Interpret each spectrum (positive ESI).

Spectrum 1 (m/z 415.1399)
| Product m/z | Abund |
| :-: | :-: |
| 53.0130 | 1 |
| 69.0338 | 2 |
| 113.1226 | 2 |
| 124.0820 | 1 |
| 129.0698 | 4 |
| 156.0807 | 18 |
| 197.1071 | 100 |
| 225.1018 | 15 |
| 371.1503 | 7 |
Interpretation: Ion formula C23H19N4O4+; adduct and structure open. Confidence 1.00. Retention 4.2 min.
Fragment ions: 156.0807 C11H10N+; 197.1071 C13H13N2+; 225.1018 C14H13N2O+ (C9H6N2O3 lost); 371.1503 C22H19N4O2+ (CO2 lost)

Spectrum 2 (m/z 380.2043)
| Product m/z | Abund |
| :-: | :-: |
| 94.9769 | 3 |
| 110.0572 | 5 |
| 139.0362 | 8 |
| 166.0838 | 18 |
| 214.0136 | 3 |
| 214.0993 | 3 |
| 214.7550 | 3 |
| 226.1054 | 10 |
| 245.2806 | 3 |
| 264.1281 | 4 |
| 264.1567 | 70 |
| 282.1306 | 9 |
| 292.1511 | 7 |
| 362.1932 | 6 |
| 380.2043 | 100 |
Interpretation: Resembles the [M+Na]+ spectrum of 3-hydroxy-6-[[(E)-3-hydroxy-2,4-dimethylhept-4-enoyl]amino]-2,4-dimethyl-5-oxohexanoic acid (CCC=C(C)C(O)C(C)C(=O)NCC(=O)C(C)C(O)C(C)C(=O)O, m/z 366.1887); the precursor differs by +CH2. Formula C18H31NO6, [M+Na]+. The scaffold is a hypothesis. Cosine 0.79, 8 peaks. Retention 4.2 min.
Fragment ions: 110.0572 C4H9NNaO+; 139.0362 C5H8NaO3+; 166.0838 C7H13NNaO2+; 226.1054 C9H17NNaO4+ (C9H14O2 lost); 264.1567 C13H23NNaO3+ (C5H8O3 lost); 282.1306 C12H21NNaO5+ (C6H10O lost); 292.1511 C14H23NNaO4+ (C4H8O2 lost); 362.1932 C18H29NNaO5+ (H2O lost); 380.2043 precursor

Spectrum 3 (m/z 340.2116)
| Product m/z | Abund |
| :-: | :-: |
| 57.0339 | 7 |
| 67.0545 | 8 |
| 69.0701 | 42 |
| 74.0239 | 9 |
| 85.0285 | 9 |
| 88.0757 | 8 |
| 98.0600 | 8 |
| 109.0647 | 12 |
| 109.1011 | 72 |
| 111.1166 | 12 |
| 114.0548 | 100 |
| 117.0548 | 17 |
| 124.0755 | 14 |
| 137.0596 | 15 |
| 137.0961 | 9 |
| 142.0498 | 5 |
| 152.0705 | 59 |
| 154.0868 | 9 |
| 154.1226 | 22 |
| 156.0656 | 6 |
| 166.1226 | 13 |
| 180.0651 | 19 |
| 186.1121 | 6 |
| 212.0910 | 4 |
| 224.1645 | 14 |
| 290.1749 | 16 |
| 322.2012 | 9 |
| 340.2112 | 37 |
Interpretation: Ion formula C18H30NO5+; adduct and structure open. Confidence 0.98. Retention 4.2 min.
Fragment ions: 57.0339 C3H5O+; 67.0545 C5H7+; 69.0701 C5H9+; 74.0239 C2H4NO2+; 85.0285 C4H5O2+; 88.0757 C4H10NO+; 98.0600 C5H8NO+; 109.0647 C7H9O+; 109.1011 C8H13+; 111.1166 C8H15+; 114.0548 C5H8NO2+; 117.0548 C5H9O3+; 124.0755 C7H10NO+; 137.0596 C8H9O2+; 137.0961 C9H13O+; 142.0498 C6H8NO3+ (C12H22O2 lost); 152.0705 C8H10NO2+ (C10H20O3 lost); 154.0868 C8H12NO2+ (C10H18O3 lost); 154.1226 C9H16NO+ (C9H14O4 lost); 156.0656 C7H10NO3+ (C11H20O2 lost); 166.1226 C10H16NO+ (C8H14O4 lost); 180.0651 C9H10NO3+ (C9H20O2 lost); 186.1121 C9H16NO3+ (C9H14O2 lost); 212.0910 C10H14NO4+ (C8H16O lost); 224.1645 C13H22NO2+ (C5H8O3 lost); 290.1749 C17H24NO3+ (CH6O2 lost); 322.2012 C18H28NO4+ (H2O lost); 340.2112 precursor

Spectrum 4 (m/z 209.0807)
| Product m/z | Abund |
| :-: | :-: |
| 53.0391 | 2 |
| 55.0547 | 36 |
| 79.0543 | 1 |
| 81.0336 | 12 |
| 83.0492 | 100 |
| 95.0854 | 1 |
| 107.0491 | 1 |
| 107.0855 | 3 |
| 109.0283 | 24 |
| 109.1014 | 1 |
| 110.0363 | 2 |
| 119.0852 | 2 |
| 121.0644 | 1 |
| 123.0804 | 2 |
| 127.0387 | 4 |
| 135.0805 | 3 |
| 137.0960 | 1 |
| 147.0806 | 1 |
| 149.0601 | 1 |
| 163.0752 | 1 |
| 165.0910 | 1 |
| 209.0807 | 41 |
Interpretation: Ion formula C11H13O4+; adduct and structure open. Confidence 1.00. Retention 4.2 min.
Fragment ions: 55.0547 C4H7+ (C7H6O4 lost); 81.0336 C5H5O+ (C6H8O3 lost); 83.0492 C5H7O+ (C6H6O3 lost); 109.0283 C6H5O2+ (C5H8O2 lost); 209.0807 precursor

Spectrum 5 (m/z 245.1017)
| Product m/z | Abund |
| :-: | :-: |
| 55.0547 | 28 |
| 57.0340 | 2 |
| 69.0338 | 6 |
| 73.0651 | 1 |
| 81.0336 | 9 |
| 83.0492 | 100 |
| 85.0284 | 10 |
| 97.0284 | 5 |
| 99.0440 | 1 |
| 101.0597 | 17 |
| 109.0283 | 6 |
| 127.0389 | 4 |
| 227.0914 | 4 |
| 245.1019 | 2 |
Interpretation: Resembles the [M+H]+ spectrum of 2-methyl-3-[(2S,3R,4S,5S,6R)-3,4,5-trihydroxy-6-(hydroxymethyl)oxan-2-yl]oxypyran-4-one (Cc1occc(=O)c1OC1OC(CO)C(O)C(O)C1O, m/z 289.0918); the precursor differs by -CO2. So [M+H]+ of C11H16O6. Likely change: a carboxyl group missing. The scaffold is a hypothesis. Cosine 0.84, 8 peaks. Retention 4.2 min.
Fragment ions: 57.0340 C3H5O+ (C8H12O5 lost); 69.0338 C4H5O+ (C7H12O5 lost); 81.0336 C5H5O+ (C6H12O5 lost); 83.0492 C5H7O+ (C6H10O5 lost); 85.0284 C4H5O2+ (C7H12O4 lost); 97.0284 C5H5O2+ (C6H12O4 lost); 101.0597 C5H9O2+ (C6H8O4 lost); 109.0283 C6H5O2+ (C5H12O4 lost); 127.0389 C6H7O3+ (C5H10O3 lost); 245.1019 precursor

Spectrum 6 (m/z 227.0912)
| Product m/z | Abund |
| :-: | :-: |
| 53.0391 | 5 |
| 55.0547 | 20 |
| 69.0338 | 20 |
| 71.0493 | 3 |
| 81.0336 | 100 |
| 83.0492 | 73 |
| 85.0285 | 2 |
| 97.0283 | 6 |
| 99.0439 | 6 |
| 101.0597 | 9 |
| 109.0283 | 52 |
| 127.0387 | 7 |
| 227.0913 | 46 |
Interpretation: Ion formula C11H15O5+; adduct and structure open. Confidence 1.00. Retention 4.2 min.
Fragment ions: 53.0391 C4H5+ (C7H10O5 lost); 55.0547 C4H7+ (C7H8O5 lost); 69.0338 C4H5O+ (C7H10O4 lost); 81.0336 C5H5O+ (C6H10O4 lost); 83.0492 C5H7O+ (C6H8O4 lost); 97.0283 C5H5O2+ (C6H10O3 lost); 99.0439 C5H7O2+ (C6H8O3 lost); 101.0597 C5H9O2+ (C6H6O3 lost); 109.0283 C6H5O2+ (C5H10O3 lost); 127.0387 C6H7O3+ (C5H8O2 lost); 227.0913 precursor

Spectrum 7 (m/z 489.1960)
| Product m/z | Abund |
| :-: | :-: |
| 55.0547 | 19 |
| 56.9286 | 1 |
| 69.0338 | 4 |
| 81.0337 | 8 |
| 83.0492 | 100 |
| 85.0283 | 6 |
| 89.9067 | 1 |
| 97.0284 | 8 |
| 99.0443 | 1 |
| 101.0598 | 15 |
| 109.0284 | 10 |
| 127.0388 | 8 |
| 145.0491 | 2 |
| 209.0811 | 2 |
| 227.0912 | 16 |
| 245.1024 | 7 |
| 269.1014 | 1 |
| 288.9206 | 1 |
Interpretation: Ion formula C22H33O12+; adduct and structure open. Confidence 0.99. Retention 4.2 min.
Fragment ions: 55.0547 C4H7+; 81.0337 C5H5O+; 83.0492 C5H7O+; 85.0283 C4H5O2+; 97.0284 C5H5O2+; 101.0598 C5H9O2+; 109.0284 C6H5O2+; 127.0388 C6H7O3+; 227.0912 C11H15O5+; 245.1024 C11H17O6+

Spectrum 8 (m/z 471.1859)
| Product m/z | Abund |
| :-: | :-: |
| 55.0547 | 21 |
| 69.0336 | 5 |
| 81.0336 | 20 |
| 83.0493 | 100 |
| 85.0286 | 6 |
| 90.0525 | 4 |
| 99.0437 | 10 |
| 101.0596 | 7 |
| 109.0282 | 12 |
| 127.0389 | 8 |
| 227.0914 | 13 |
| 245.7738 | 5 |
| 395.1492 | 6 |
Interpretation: Ion formula C22H31O11+; adduct and structure open. Confidence 0.97. Retention 4.2 min.
Fragment ions: 55.0547 C4H7+; 69.0336 C4H5O+; 81.0336 C5H5O+; 83.0493 C5H7O+; 85.0286 C4H5O2+; 99.0437 C5H7O2+; 101.0596 C5H9O2+; 109.0282 C6H5O2+; 127.0389 C6H7O3+; 227.0914 C11H15O5+

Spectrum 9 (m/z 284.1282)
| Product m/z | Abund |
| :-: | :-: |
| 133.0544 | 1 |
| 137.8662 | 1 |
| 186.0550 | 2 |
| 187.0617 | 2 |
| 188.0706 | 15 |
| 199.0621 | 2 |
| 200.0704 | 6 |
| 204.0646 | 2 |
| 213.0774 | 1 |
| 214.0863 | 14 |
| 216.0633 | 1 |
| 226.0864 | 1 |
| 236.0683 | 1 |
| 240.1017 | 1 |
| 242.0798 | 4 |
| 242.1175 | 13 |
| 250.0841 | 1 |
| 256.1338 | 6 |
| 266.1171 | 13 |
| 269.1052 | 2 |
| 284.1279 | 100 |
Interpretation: Ion formula C17H18NO3+; adduct and structure open. Confidence 0.99. Retention 4.4 min.
Fragment ions: 186.0550 C11H8NO2+ (C6H10O lost); 188.0706 C11H10NO2+ (C6H8O lost); 199.0621 C12H9NO2+•; 200.0704 C12H10NO2+ (C5H8O lost); 204.0646 C11H10NO3+ (C6H8 lost); 214.0863 C13H12NO2+ (C4H6O lost); 226.0864 C14H12NO2+ (C3H6O lost); 240.1017 C15H14NO2+ (C2H4O lost); 242.1175 C15H16NO2+ (C2H2O lost); 256.1338 C16H18NO2+ (CO lost); 266.1171 C17H16NO2+ (H2O lost); 269.1052 C16H15NO3+•; 284.1279 precursor

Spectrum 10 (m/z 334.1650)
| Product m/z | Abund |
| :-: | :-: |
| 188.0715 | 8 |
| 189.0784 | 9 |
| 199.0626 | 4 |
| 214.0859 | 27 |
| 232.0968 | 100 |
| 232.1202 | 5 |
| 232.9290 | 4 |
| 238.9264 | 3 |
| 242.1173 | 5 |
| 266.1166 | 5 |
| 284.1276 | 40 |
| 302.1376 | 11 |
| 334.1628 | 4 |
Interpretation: Ion formula C18H24NO5+; adduct and structure open. Confidence 0.98. Retention 4.4 min.
Fragment ions: 188.0715 C11H10NO2+ (C7H14O3 lost); 214.0859 C13H12NO2+ (C5H12O3 lost); 232.0968 C13H14NO3+ (C5H10O2 lost); 242.1173 C15H16NO2+ (C3H8O3 lost); 266.1166 C17H16NO2+ (CH8O3 lost); 284.1276 C17H18NO3+ (CH6O2 lost); 302.1376 C17H20NO4+ (CH4O lost); 334.1628 precursor

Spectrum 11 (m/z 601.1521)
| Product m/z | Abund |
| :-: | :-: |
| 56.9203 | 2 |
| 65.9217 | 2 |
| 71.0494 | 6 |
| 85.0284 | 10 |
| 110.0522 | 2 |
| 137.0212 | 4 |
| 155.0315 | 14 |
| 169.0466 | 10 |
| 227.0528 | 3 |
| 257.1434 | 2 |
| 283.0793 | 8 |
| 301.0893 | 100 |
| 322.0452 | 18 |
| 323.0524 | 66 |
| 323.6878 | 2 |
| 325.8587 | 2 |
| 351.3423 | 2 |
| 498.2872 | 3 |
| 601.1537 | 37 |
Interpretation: C27H30O14, [M+Na]+, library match (level 2). SMILES COc1cc(O)c2c(=O)c(OC3OC(CO)C(O)C3OC3OC(C)C(O)C(O)C3O)c(-c3ccc(O)cc3)oc2c1 Isomers are not excluded. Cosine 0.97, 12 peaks. Retention 4.5 min.
Fragment ions: 71.0494 C4H7O+; 85.0284 C4H5O2+; 137.0212 C5H6NaO3+; 155.0315 C5H8NaO4+; 169.0466 C6H10NaO4+; 227.0528 C8H12NaO6+; 283.0793 C11H16NaO7+; 301.0893 C11H18NaO8+; 322.0452 C16H11NaO6+•; 323.0524 C16H12NaO6+; 601.1537 precursor

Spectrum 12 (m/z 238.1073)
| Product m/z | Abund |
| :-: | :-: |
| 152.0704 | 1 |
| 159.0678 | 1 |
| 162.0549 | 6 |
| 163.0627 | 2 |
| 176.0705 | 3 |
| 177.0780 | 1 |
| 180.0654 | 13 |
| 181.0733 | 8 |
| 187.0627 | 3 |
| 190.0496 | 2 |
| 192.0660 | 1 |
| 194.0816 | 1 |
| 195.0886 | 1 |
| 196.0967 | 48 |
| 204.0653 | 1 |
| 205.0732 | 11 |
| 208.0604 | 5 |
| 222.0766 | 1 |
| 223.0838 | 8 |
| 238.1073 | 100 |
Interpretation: Ion formula C12H16NO4+; adduct and structure open. Confidence 0.99. Retention 4.6 min.
Fragment ions: 162.0549 C9H8NO2+ (C3H8O2 lost); 176.0705 C10H10NO2+ (C2H6O2 lost); 180.0654 C9H10NO3+ (C3H6O lost); 181.0733 C9H11NO3+•; 190.0496 C10H8NO3+ (C2H8O lost); 196.0967 C10H14NO3+ (C2H2O lost); 205.0732 C11H11NO3+•; 208.0604 C10H10NO4+ (C2H6 lost); 223.0838 C11H13NO4+•; 238.1073 precursor

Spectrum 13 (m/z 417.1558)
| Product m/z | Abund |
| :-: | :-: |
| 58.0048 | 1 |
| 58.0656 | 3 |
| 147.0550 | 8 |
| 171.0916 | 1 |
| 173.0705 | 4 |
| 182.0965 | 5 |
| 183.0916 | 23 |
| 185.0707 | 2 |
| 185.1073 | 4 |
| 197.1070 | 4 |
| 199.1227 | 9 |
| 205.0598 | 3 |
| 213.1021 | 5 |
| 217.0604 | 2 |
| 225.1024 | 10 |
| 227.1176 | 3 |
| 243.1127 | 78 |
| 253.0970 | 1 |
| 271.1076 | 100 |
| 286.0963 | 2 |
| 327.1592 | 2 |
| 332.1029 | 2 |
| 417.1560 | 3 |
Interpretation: Ion formula C23H21N4O4+; adduct and structure open. Class: Diazanaphthalenes. Confidence 0.98. Retention 4.7 min.
Fragment ions: 147.0550 C8H7N2O+; 173.0705 C10H9N2O+; 182.0965 C13H12N+; 183.0916 C12H11N2+; 199.1227 C13H15N2+; 213.1021 C13H13N2O+; 225.1024 C14H13N2O+ (C9H8N2O3 lost); 243.1127 C14H15N2O2+ (C9H6N2O2 lost); 271.1076 C15H15N2O3+ (C8H6N2O lost); 417.1560 precursor
Ranked candidates: 0.30 Tryptoquivaline Q, CC1(C)NC2N(C1=O)c1ccccc1C2(O)CC(C(=O)O)n1cnc2ccccc2c1=O as [M+H-H2O]+; 0.16 Tryptoquivaline U, CC1(C)NC2N(C1=O)c1ccccc1C21CC(n2cnc3ccccc3c2=O)C(=O)O1 as [M+H]+; 0.54 not listed

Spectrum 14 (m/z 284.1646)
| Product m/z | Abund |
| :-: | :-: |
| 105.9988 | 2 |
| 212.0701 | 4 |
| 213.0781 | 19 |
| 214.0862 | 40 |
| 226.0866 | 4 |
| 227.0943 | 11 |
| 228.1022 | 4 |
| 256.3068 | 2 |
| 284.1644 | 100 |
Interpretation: Ion formula C18H22NO2+; adduct and structure open. Confidence 0.96. Retention 4.8 min.
Fragment ions: 212.0701 C13H10NO2+ (C5H12 lost); 213.0781 C13H11NO2+•; 214.0862 C13H12NO2+ (C5H10 lost); 226.0866 C14H12NO2+ (C4H10 lost); 227.0943 C14H13NO2+•; 228.1022 C14H14NO2+ (C4H8 lost); 284.1644 precursor
Ranked candidates for C18H21NO2 [M+H]+: 0.17 Cc1cc2c(cc1O)[nH]c1ccc(O)c(CCC(C)C)c12 (in silico); 0.83 not listed

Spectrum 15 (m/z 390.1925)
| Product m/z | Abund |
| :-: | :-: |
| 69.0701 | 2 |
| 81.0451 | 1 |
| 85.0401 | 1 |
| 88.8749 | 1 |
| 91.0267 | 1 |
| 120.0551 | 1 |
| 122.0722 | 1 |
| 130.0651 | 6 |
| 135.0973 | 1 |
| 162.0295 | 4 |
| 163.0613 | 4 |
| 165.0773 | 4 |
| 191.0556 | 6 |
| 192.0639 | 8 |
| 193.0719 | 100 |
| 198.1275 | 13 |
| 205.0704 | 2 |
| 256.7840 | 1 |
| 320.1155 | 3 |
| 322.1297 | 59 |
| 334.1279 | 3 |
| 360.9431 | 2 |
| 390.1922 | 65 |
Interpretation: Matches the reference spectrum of Roquefortine C. Formula C22H23N5O2, ion [M+H]+, structure C=CC(C)(C)C12CC3C(=O)NC(=Cc4cnc[nH]4)C(=O)N3C1Nc1ccccc12. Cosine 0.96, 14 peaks. Retention 4.8 min.
Fragment ions: 69.0701 C5H9+ (*C(C)(C)C=C); 81.0451 C4H5N2+; 85.0401 C3H5N2O+; 120.0551 C6H6N3+; 130.0651 C9H8N+; 162.0295 C7H4N3O2+; 163.0613 C7H7N4O+; 165.0773 C7H9N4O+; 191.0556 C8H7N4O2+ (C14H17N lost); 193.0719 C8H9N4O2+ (C14H15N lost); 198.1275 C14H16N+ (C8H8N4O2 lost); 322.1297 C17H16N5O2+ (*C12CC3C(=O)NC(=Cc4cnc[nH]4)C(=O)N3C1Nc1ccccc12); 390.1922 precursor

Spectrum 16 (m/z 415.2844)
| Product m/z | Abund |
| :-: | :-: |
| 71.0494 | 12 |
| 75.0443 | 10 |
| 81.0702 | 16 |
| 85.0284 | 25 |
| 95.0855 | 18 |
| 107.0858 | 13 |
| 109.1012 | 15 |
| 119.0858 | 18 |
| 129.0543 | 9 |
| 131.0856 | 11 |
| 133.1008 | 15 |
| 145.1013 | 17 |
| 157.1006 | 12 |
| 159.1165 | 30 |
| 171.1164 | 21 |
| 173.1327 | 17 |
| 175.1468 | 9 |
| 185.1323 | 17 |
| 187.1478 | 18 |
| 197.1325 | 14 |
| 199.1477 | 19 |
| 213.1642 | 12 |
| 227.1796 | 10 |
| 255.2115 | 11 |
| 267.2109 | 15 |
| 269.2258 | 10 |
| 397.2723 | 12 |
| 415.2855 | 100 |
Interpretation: Ion formula C26H39O4+; adduct and structure open. Confidence 0.99. Retention 4.8 min.
Fragment ions: 71.0494 C4H7O+; 75.0443 C3H7O2+; 81.0702 C6H9+; 85.0284 C4H5O2+; 95.0855 C7H11+; 107.0858 C8H11+; 109.1012 C8H13+; 119.0858 C9H11+; 129.0543 C6H9O3+; 131.0856 C10H11+; 133.1008 C10H13+; 145.1013 C11H13+; 157.1006 C12H13+; 159.1165 C12H15+; 171.1164 C13H15+; 173.1327 C13H17+; 185.1323 C14H17+; 187.1478 C14H19+; 197.1325 C15H17+; 199.1477 C15H19+; 213.1642 C16H21+; 227.1796 C17H23+ (C9H16O4 lost); 255.2115 C19H27+ (C7H12O4 lost); 267.2109 C20H27+ (C6H12O4 lost); 269.2258 C20H29+ (C6H10O4 lost); 397.2723 C26H37O3+ (H2O lost); 415.2855 precursor

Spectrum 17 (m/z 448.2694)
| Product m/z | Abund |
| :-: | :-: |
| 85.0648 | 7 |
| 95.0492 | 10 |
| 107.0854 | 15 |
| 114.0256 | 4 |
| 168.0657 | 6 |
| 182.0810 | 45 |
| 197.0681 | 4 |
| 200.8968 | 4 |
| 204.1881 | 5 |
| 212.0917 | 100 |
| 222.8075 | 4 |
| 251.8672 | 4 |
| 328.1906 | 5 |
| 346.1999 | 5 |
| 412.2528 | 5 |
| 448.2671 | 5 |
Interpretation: C25H38NO6+; most likely C25H37NO6 as [M+H]+. No structure assigned. Confidence 0.90. Retention 4.8 min.
Fragment ions: 85.0648 C5H9O+; 95.0492 C6H7O+; 107.0854 C8H11+; 168.0657 C8H10NO3+; 182.0810 C9H12NO3+; 212.0917 C10H14NO4+; 328.1906 C20H26NO3+ (C5H12O3 lost); 346.1999 C20H28NO4+ (C5H10O2 lost); 448.2671 precursor

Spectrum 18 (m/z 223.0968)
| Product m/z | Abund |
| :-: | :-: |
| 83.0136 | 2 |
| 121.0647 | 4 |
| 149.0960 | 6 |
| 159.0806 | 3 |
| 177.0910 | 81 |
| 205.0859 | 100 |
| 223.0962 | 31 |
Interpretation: C12H15O4+; most likely C12H14O4 as [M+H]+. No structure assigned. Confidence 0.97. Retention 4.9 min.
Fragment ions: 149.0960 C10H13O+ (C2H2O3 lost); 177.0910 C11H13O2+ (CH2O2 lost); 205.0859 C12H13O3+ (H2O lost); 223.0962 precursor

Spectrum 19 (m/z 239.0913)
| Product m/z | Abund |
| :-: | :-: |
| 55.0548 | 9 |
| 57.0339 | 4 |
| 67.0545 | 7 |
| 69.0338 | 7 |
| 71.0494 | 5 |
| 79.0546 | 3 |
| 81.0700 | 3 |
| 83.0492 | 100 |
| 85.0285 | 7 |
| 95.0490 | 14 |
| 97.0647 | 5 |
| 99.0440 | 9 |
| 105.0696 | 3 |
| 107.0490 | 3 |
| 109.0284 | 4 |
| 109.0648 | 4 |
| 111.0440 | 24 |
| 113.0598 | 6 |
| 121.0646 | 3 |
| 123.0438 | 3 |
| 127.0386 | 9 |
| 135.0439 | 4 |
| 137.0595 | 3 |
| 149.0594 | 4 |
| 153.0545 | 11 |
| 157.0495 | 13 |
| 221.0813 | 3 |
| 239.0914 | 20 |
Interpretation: Ion formula C12H15O5+; adduct and structure open. Confidence 0.96. Retention 4.9 min.
Fragment ions: 55.0548 C4H7+ (C8H8O5 lost); 67.0545 C5H7+ (C7H8O5 lost); 69.0338 C4H5O+ (C8H10O4 lost); 71.0494 C4H7O+ (C8H8O4 lost); 83.0492 C5H7O+ (C7H8O4 lost); 85.0285 C4H5O2+ (C8H10O3 lost); 95.0490 C6H7O+ (C6H8O4 lost); 97.0647 C6H9O+ (C6H6O4 lost); 99.0440 C5H7O2+ (C7H8O3 lost); 109.0284 C6H5O2+ (C6H10O3 lost); 109.0648 C7H9O+ (C5H6O4 lost); 111.0440 C6H7O2+ (C6H8O3 lost); 113.0598 C6H9O2+ (C6H6O3 lost); 127.0386 C6H7O3+ (C6H8O2 lost); 135.0439 C8H7O2+ (C4H8O3 lost); 153.0545 C8H9O3+ (C4H6O2 lost); 157.0495 C7H9O4+ (C5H6O lost); 239.0914 precursor

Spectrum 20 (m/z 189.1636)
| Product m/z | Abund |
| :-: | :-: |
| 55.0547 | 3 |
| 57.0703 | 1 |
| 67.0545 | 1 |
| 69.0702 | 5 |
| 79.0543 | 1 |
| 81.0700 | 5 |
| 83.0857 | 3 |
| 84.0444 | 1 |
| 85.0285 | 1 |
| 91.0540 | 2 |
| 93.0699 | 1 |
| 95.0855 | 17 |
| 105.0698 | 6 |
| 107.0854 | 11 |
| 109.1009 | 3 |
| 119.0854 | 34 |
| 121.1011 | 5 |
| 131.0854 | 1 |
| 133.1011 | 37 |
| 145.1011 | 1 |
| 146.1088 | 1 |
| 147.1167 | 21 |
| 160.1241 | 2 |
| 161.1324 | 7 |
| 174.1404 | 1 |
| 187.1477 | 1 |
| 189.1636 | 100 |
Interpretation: Ion formula C14H21+; adduct and structure open. Confidence 1.00. Retention 4.9 min.
Fragment ions: 55.0547 C4H7+ (C10H14 lost); 69.0702 C5H9+ (C9H12 lost); 81.0700 C6H9+ (C8H12 lost); 83.0857 C6H11+ (C8H10 lost); 91.0540 C7H7+ (C7H14 lost); 95.0855 C7H11+ (C7H10 lost); 105.0698 C8H9+ (C6H12 lost); 107.0854 C8H11+ (C6H10 lost); 109.1009 C8H13+ (C6H8 lost); 119.0854 C9H11+ (C5H10 lost); 121.1011 C9H13+ (C5H8 lost); 133.1011 C10H13+ (C4H8 lost); 145.1011 C11H13+ (C3H8 lost); 147.1167 C11H15+ (C3H6 lost); 161.1324 C12H17+ (C2H4 lost); 189.1636 precursor

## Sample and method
MS platform: Q Exactive
Preparation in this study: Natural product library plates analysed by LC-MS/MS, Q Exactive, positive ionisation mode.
Material: natural product library plate
Method: Q Exactive, positive mode
Dataset: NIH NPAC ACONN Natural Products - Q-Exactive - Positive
